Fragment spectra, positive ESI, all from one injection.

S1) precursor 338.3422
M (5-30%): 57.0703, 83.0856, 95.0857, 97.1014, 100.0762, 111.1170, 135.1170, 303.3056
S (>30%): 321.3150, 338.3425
Lipid FA 22:1 amide (C22H43NO, [M+H]+); chains and positions are not fixed. (p = 0.97).
Assigned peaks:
- 57.0703 C4H9+
- 83.0856 C6H11+
- 95.0857 C7H11+
- 97.1014 C7H13+
- 100.0762 C5H10NO+
- 111.1170 C8H15+
- 135.1170 C10H15+
- 303.3056 C22H39+
- 321.3150 C22H41O+
- 338.3425 C22H44NO+ precursor

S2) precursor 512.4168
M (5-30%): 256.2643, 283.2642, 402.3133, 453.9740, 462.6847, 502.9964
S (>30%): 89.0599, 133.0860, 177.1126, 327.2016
Composition C26H58NO8+; not identified further. (p = 0.99).
Assigned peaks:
- 89.0599 C4H9O2+
- 133.0860 C6H13O3+
- 177.1126 C8H17O4+
- 256.2643 C16H34NO+
- 327.2016 C14H31O8+

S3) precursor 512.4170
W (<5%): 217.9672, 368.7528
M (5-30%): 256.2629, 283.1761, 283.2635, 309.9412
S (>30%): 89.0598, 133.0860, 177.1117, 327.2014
Ion C26H58NO8+, likely [M+NH4]+ of C26H54O8; structure open. (p = 0.94).
Chance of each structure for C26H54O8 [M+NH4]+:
- 0.30 Dodecylheptaglycol, CCCCCCCCCCCCOCCOCCOCCOCCOCCOCCOCCO
- 0.05 CCCCCCCCCCC(C)OCCOCCOCCOCCOCCOCCOCCO (in silico)
- 0.65 not listed
Assigned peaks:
- 89.0598 C4H9O2+
- 133.0860 C6H13O3+
- 177.1117 C8H17O4+
- 256.2629 C16H34NO+
- 283.1761 C12H27O7+
- 327.2014 C14H31O8+

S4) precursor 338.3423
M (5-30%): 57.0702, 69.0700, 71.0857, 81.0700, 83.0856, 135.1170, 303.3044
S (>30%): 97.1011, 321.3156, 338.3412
Lipid FA 22:1 amide (C22H43NO, [M+H]+); chains and positions are not fixed. (p = 0.97).
Assigned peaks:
- 57.0702 C4H9+
- 69.0700 C5H9+
- 71.0857 C5H11+
- 81.0700 C6H9+
- 83.0856 C6H11+
- 97.1011 C7H13+
- 135.1170 C10H15+
- 303.3044 C22H39+
- 321.3156 C22H41O+
- 338.3412 C22H44NO+ precursor

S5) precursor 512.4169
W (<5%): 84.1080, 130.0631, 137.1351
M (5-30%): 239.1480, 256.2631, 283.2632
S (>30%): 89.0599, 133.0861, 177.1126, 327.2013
Ion C26H58NO8+, likely [M+NH4]+ of C26H54O8; structure open. Likely class: Organooxygen compounds. (p = 0.95).
Chance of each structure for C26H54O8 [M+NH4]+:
- 0.30 Dodecylheptaglycol, CCCCCCCCCCCCOCCOCCOCCOCCOCCOCCOCCO
- 0.05 CCCCCCCCCCC(C)OCCOCCOCCOCCOCCOCCOCCO (in silico)
- 0.65 not listed
Assigned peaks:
- 89.0599 C4H9O2+
- 133.0861 C6H13O3+
- 177.1126 C8H17O4+
- 256.2631 C16H34NO+
- 327.2013 C14H31O8+

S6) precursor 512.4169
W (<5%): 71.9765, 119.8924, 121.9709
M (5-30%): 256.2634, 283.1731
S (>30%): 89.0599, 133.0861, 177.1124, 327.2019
Ion C26H58NO8+, likely [M+NH4]+ of C26H54O8; structure open. (p = 0.96).
Chance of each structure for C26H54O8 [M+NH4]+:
- 0.30 Dodecylheptaglycol, CCCCCCCCCCCCOCCOCCOCCOCCOCCOCCOCCO
- 0.05 CCCCCCCCCCC(C)OCCOCCOCCOCCOCCOCCOCCO (in silico)
- 0.65 not listed
Assigned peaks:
- 89.0599 C4H9O2+
- 133.0861 C6H13O3+
- 177.1124 C8H17O4+
- 256.2634 C16H34NO+
- 327.2019 C14H31O8+

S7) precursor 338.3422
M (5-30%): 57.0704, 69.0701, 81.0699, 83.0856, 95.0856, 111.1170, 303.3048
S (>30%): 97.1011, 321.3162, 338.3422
Ion C22H44NO+, likely [M+H]+ of C22H43NO; structure open. (p = 0.95).
Assigned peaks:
- 57.0704 C4H9+
- 69.0701 C5H9+
- 81.0699 C6H9+
- 83.0856 C6H11+
- 95.0856 C7H11+
- 97.1011 C7H13+
- 111.1170 C8H15+
- 303.3048 C22H39+
- 321.3162 C22H41O+
- 338.3422 C22H44NO+ precursor

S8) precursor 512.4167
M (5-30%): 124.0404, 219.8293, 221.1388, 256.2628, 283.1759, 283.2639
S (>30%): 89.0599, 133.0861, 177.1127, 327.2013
Ion C26H58NO8+, likely [M+NH4]+ of C26H54O8; structure open. (p = 0.94).
Chance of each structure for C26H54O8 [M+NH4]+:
- 0.30 Dodecylheptaglycol, CCCCCCCCCCCCOCCOCCOCCOCCOCCOCCOCCO
- 0.05 CCCCCCCCCCC(C)OCCOCCOCCOCCOCCOCCOCCO (in silico)
- 0.65 not listed
Assigned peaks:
- 89.0599 C4H9O2+
- 133.0861 C6H13O3+
- 177.1127 C8H17O4+
- 221.1388 C10H21O5+
- 256.2628 C16H34NO+
- 283.1759 C12H27O7+
- 327.2013 C14H31O8+

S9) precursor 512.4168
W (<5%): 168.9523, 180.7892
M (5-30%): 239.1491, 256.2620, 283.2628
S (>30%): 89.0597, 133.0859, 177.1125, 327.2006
Ion C26H58NO8+, likely [M+NH4]+ of C26H54O8; structure open. Likely class: Organooxygen compounds. (p = 0.95).
Chance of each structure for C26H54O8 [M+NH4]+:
- 0.30 Dodecylheptaglycol, CCCCCCCCCCCCOCCOCCOCCOCCOCCOCCOCCO
- 0.05 CCCCCCCCCCC(C)OCCOCCOCCOCCOCCOCCOCCO (in silico)
- 0.65 not listed
Assigned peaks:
- 89.0597 C4H9O2+
- 133.0859 C6H13O3+
- 177.1125 C8H17O4+
- 239.1491 C10H23O6+
- 327.2006 C14H31O8+

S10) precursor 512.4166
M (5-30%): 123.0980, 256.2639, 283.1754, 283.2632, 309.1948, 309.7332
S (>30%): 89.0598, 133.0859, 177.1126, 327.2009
Composition C26H58NO8+; not identified further. Likely class: Organooxygen compounds. (p = 0.99).
Assigned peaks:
- 89.0598 C4H9O2+
- 133.0859 C6H13O3+
- 177.1126 C8H17O4+
- 256.2639 C16H34NO+
- 283.1754 C12H27O7+
- 327.2009 C14H31O8+

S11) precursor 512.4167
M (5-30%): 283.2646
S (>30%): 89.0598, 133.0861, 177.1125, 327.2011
Ion C26H58NO8+, likely [M+NH4]+ of C26H54O8; structure open. (p = 0.96).
Chance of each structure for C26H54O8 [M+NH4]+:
- 0.30 Dodecylheptaglycol, CCCCCCCCCCCCOCCOCCOCCOCCOCCOCCOCCO
- 0.05 CCCCCCCCCCC(C)OCCOCCOCCOCCOCCOCCOCCO (in silico)
- 0.65 not listed
Assigned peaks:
- 89.0598 C4H9O2+
- 133.0861 C6H13O3+
- 177.1125 C8H17O4+
- 327.2011 C14H31O8+

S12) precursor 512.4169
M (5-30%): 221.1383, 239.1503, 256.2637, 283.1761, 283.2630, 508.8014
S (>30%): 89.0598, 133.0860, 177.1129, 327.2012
Composition C26H58NO8+; not identified further. (p = 0.99).
Assigned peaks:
- 89.0598 C4H9O2+
- 133.0860 C6H13O3+
- 177.1129 C8H17O4+
- 221.1383 C10H21O5+
- 256.2637 C16H34NO+
- 283.1761 C12H27O7+
- 327.2012 C14H31O8+

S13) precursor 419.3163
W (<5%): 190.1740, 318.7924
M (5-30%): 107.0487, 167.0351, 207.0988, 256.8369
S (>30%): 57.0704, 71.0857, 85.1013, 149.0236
Level 4: C26H42O4 | [M+H]+.
Assigned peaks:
- 57.0704 C4H9+
- 71.0857 C5H11+
- 85.1013 C6H13+
- 107.0487 C7H7O+
- 149.0236 C8H5O3+

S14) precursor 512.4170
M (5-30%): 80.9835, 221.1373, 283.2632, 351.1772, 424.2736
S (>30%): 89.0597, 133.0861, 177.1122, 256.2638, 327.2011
Composition C26H58NO8+; not identified further. (p = 0.99).
Assigned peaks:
- 89.0597 C4H9O2+
- 133.0861 C6H13O3+
- 177.1122 C8H17O4+
- 256.2638 C16H34NO+
- 327.2011 C14H31O8+

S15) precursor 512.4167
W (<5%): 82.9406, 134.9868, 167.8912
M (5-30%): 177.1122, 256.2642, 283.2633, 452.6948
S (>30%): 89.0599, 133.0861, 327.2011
Composition C26H58NO8+; not identified further. Likely class: Organooxygen compounds. (p = 0.99).
Assigned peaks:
- 89.0599 C4H9O2+
- 133.0861 C6H13O3+
- 177.1122 C8H17O4+
- 256.2642 C16H34NO+
- 327.2011 C14H31O8+

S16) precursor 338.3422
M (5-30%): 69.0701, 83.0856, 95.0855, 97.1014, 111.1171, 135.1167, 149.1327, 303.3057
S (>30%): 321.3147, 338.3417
Ion C22H44NO+, likely [M+H]+ of C22H43NO; structure open. (p = 0.96).
Assigned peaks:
- 69.0701 C5H9+
- 83.0856 C6H11+
- 95.0855 C7H11+
- 97.1014 C7H13+
- 111.1171 C8H15+
- 135.1167 C10H15+
- 149.1327 C11H17+
- 303.3057 C22H39+
- 321.3147 C22H41O+
- 338.3417 C22H44NO+ precursor

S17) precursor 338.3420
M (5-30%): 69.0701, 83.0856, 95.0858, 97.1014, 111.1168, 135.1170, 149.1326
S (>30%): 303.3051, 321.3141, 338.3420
Ion C22H44NO+, likely [M+H]+ of C22H43NO; structure open. (p = 0.96).
Assigned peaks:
- 69.0701 C5H9+
- 83.0856 C6H11+
- 95.0858 C7H11+
- 97.1014 C7H13+
- 111.1168 C8H15+
- 135.1170 C10H15+
- 149.1326 C11H17+
- 303.3051 C22H39+
- 321.3141 C22H41O+
- 338.3420 C22H44NO+ precursor

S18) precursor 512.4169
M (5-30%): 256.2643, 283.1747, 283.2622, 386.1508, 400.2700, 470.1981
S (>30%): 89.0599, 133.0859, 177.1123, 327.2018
Composition C26H58NO8+; not identified further. (p = 0.99).
Assigned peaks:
- 89.0599 C4H9O2+
- 133.0859 C6H13O3+
- 177.1123 C8H17O4+
- 256.2643 C16H34NO+
- 283.1747 C12H27O7+
- 327.2018 C14H31O8+

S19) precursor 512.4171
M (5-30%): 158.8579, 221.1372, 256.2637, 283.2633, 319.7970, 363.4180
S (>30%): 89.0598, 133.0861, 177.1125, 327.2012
Composition C26H58NO8+; not identified further. (p = 0.99).
Assigned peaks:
- 89.0598 C4H9O2+
- 133.0861 C6H13O3+
- 177.1125 C8H17O4+
- 256.2637 C16H34NO+
- 327.2012 C14H31O8+

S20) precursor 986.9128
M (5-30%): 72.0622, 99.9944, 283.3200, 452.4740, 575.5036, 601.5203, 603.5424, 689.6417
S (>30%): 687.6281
Composition C63H120NO6+; not identified further. (p = 1.00).
Assigned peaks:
- 575.5036 C37H67O4+
- 601.5203 C39H69O4+
- 687.6281 C45H83O4+
- 689.6417 C45H85O4+

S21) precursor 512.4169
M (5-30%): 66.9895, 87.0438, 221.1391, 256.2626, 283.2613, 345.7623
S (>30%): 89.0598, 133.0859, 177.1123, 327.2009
Ion C26H58NO8+, likely [M+NH4]+ of C26H54O8; structure open. (p = 0.95).
Chance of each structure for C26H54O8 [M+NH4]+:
- 0.30 Dodecylheptaglycol, CCCCCCCCCCCCOCCOCCOCCOCCOCCOCCOCCO
- 0.05 CCCCCCCCCCC(C)OCCOCCOCCOCCOCCOCCOCCO (in silico)
- 0.65 not listed
Assigned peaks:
- 87.0438 C4H7O2+
- 89.0598 C4H9O2+
- 133.0859 C6H13O3+
- 177.1123 C8H17O4+
- 221.1391 C10H21O5+
- 256.2626 C16H34NO+
- 327.2009 C14H31O8+

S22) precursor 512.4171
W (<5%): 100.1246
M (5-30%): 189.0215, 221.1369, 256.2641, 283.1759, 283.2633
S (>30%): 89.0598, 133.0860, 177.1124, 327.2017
Ion C26H58NO8+, likely [M+NH4]+ of C26H54O8; structure open. (p = 0.95).
Chance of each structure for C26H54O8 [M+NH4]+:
- 0.30 Dodecylheptaglycol, CCCCCCCCCCCCOCCOCCOCCOCCOCCOCCOCCO
- 0.05 CCCCCCCCCCC(C)OCCOCCOCCOCCOCCOCCOCCO (in silico)
- 0.65 not listed
Assigned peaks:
- 89.0598 C4H9O2+
- 133.0860 C6H13O3+
- 177.1124 C8H17O4+
- 256.2641 C16H34NO+
- 283.1759 C12H27O7+
- 327.2017 C14H31O8+

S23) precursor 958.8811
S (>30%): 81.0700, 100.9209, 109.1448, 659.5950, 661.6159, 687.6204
Ion C61H116NO6+, likely [M+NH4]+ of C61H112O6; structure open. (p = 0.98).
Assigned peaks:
- 81.0700 C6H9+
- 659.5950 C43H79O4+
- 661.6159 C43H81O4+

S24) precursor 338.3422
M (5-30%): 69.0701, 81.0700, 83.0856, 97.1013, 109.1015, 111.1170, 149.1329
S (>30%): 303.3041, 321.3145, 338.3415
Ion C22H44NO+, likely [M+H]+ of C22H43NO; structure open. (p = 0.96).
Assigned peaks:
- 69.0701 C5H9+
- 81.0700 C6H9+
- 83.0856 C6H11+
- 97.1013 C7H13+
- 109.1015 C8H13+
- 111.1170 C8H15+
- 149.1329 C11H17+
- 303.3041 C22H39+
- 321.3145 C22H41O+
- 338.3415 C22H44NO+ precursor

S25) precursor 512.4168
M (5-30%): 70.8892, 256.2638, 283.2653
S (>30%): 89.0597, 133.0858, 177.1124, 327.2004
Composition C26H58NO8+; not identified further. (p = 0.99).
Assigned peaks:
- 89.0597 C4H9O2+
- 133.0858 C6H13O3+
- 177.1124 C8H17O4+
- 256.2638 C16H34NO+
- 327.2004 C14H31O8+

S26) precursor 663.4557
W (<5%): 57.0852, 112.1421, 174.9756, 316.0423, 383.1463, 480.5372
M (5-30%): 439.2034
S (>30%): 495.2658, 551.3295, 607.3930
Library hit: Tris(2,4-di-tert-butylphenyl)phosphate; C42H63O4P; [M+H]+; c1(OP(=O)(Oc2ccc(C(C)(C)C)cc2C(C)(C)C)Oc2ccc(C(C)(C)C)cc2C(C)(C)C)ccc(C(C)(C)C)cc1C(C)(C)C. Stereochemistry is not determined.
Assigned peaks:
- 439.2034 C26H32O4P+
- 495.2658 C30H40O4P+
- 551.3295 C34H48O4P+
- 607.3930 C38H56O4P+

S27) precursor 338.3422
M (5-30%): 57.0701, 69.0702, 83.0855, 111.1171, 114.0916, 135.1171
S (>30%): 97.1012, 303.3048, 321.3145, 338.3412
Ion C22H44NO+, likely [M+H]+ of C22H43NO; structure open. Likely class: Fatty Acyls. (p = 0.95).
Assigned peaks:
- 57.0701 C4H9+
- 69.0702 C5H9+
- 83.0855 C6H11+
- 97.1012 C7H13+
- 111.1171 C8H15+
- 114.0916 C6H12NO+
- 135.1171 C10H15+
- 303.3048 C22H39+
- 321.3145 C22H41O+
- 338.3412 C22H44NO+ precursor

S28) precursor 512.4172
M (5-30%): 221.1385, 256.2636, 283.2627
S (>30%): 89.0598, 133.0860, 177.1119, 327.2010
Composition C26H58NO8+; not identified further. Likely class: Organooxygen compounds. (p = 0.99).
Assigned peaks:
- 89.0598 C4H9O2+
- 133.0860 C6H13O3+
- 177.1119 C8H17O4+
- 221.1385 C10H21O5+
- 256.2636 C16H34NO+
- 327.2010 C14H31O8+

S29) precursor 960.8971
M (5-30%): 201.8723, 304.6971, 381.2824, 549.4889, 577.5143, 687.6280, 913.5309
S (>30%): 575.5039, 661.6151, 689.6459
triacylglycerol; TG 58:2; C61H114O6; [M+NH4]+. Sum composition; the individual chains are not resolved.
Assigned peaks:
- 549.4889 C35H65O4+
- 575.5039 C37H67O4+
- 661.6151 C43H81O4+
- 687.6280 C45H83O4+
- 689.6459 C45H85O4+

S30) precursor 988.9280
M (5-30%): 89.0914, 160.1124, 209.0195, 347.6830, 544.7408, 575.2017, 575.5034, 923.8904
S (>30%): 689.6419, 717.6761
[M+NH4]+ of TG 60:2, C63H118O6 (rule-based lipid annotation).
Assigned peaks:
- 160.1124 C11H14N+
- 575.5034 C37H67O4+
- 689.6419 C45H85O4+
- 717.6761 C47H89O4+

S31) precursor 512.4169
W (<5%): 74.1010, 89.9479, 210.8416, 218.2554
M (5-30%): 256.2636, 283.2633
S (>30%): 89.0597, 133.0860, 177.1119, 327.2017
Composition C26H58NO8+; not identified further. (p = 0.99).
Assigned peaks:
- 89.0597 C4H9O2+
- 133.0860 C6H13O3+
- 177.1119 C8H17O4+
- 256.2636 C16H34NO+
- 327.2017 C14H31O8+

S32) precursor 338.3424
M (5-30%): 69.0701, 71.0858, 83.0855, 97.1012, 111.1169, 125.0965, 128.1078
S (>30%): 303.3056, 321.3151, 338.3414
Lipid FA 22:1 amide (C22H43NO, [M+H]+); chains and positions are not fixed. (p = 0.96).
Assigned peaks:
- 69.0701 C5H9+
- 71.0858 C5H11+
- 83.0855 C6H11+
- 97.1012 C7H13+
- 111.1169 C8H15+
- 125.0965 C8H13O+
- 128.1078 C7H14NO+
- 303.3056 C22H39+
- 321.3151 C22H41O+
- 338.3414 C22H44NO+ precursor

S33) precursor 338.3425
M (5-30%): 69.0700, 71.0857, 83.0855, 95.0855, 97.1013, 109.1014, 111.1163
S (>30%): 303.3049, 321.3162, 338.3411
Ion C22H44NO+, likely [M+H]+ of C22H43NO; structure open. Likely class: Fatty Acyls. (p = 0.95).
Assigned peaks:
- 69.0700 C5H9+
- 71.0857 C5H11+
- 83.0855 C6H11+
- 95.0855 C7H11+
- 97.1013 C7H13+
- 109.1014 C8H13+
- 111.1163 C8H15+
- 303.3049 C22H39+
- 321.3162 C22H41O+
- 338.3411 C22H44NO+ precursor

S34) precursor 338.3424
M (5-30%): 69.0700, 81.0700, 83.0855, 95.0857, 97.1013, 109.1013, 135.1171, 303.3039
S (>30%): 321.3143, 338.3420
Ion C22H44NO+, likely [M+H]+ of C22H43NO; structure open. (p = 0.95).
Assigned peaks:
- 69.0700 C5H9+
- 81.0700 C6H9+
- 83.0855 C6H11+
- 95.0857 C7H11+
- 97.1013 C7H13+
- 109.1013 C8H13+
- 135.1171 C10H15+
- 303.3039 C22H39+
- 321.3143 C22H41O+
- 338.3420 C22H44NO+ precursor

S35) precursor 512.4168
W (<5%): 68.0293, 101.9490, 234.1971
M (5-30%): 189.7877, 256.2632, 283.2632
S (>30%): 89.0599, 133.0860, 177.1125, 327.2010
Ion C26H58NO8+, likely [M+NH4]+ of C26H54O8; structure open. (p = 0.94).
Chance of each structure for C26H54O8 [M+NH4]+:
- 0.30 Dodecylheptaglycol, CCCCCCCCCCCCOCCOCCOCCOCCOCCOCCOCCO
- 0.05 CCCCCCCCCCC(C)OCCOCCOCCOCCOCCOCCOCCO (in silico)
- 0.65 not listed
Assigned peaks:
- 89.0599 C4H9O2+
- 133.0860 C6H13O3+
- 177.1125 C8H17O4+
- 256.2632 C16H34NO+
- 327.2010 C14H31O8+

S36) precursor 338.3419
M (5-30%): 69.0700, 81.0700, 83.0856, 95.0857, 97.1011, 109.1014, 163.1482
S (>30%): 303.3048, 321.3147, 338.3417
Ion C22H44NO+, likely [M+H]+ of C22H43NO; structure open. (p = 0.96).
Assigned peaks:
- 69.0700 C5H9+
- 81.0700 C6H9+
- 83.0856 C6H11+
- 95.0857 C7H11+
- 97.1011 C7H13+
- 109.1014 C8H13+
- 163.1482 C12H19+
- 303.3048 C22H39+
- 321.3147 C22H41O+
- 338.3417 C22H44NO+ precursor

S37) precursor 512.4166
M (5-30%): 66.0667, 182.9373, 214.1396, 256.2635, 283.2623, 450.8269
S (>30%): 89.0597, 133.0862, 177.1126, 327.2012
Ion C26H58NO8+, likely [M+NH4]+ of C26H54O8; structure open. (p = 0.95).
Chance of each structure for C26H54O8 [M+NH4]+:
- 0.30 Dodecylheptaglycol, CCCCCCCCCCCCOCCOCCOCCOCCOCCOCCOCCO
- 0.05 CCCCCCCCCCC(C)OCCOCCOCCOCCOCCOCCOCCO (in silico)
- 0.65 not listed
Assigned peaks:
- 89.0597 C4H9O2+
- 133.0862 C6H13O3+
- 177.1126 C8H17O4+
- 256.2635 C16H34NO+
- 327.2012 C14H31O8+

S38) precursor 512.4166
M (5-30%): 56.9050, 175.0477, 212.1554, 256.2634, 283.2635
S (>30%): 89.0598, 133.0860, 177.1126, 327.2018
Ion C26H58NO8+, likely [M+NH4]+ of C26H54O8; structure open. (p = 0.95).
Chance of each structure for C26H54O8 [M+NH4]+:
- 0.30 Dodecylheptaglycol, CCCCCCCCCCCCOCCOCCOCCOCCOCCOCCOCCO
- 0.05 CCCCCCCCCCC(C)OCCOCCOCCOCCOCCOCCOCCO (in silico)
- 0.65 not listed
Assigned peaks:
- 89.0598 C4H9O2+
- 133.0860 C6H13O3+
- 177.1126 C8H17O4+
- 256.2634 C16H34NO+
- 327.2018 C14H31O8+

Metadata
Source: Homo sapiens
Instrument: Thermo Q Exactive Orbitrap
Preparation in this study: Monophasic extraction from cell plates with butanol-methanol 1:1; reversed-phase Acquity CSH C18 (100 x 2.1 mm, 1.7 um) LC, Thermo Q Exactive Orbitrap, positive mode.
Run details: genotype: wild type control; material: prostate cancer cells; extract: butanol-methanol 1:1; strain: 22Rv1; chromatography: Reversed phase; Acquity CSH C18 (100 x 2.1mm, 1.7um)
Dataset: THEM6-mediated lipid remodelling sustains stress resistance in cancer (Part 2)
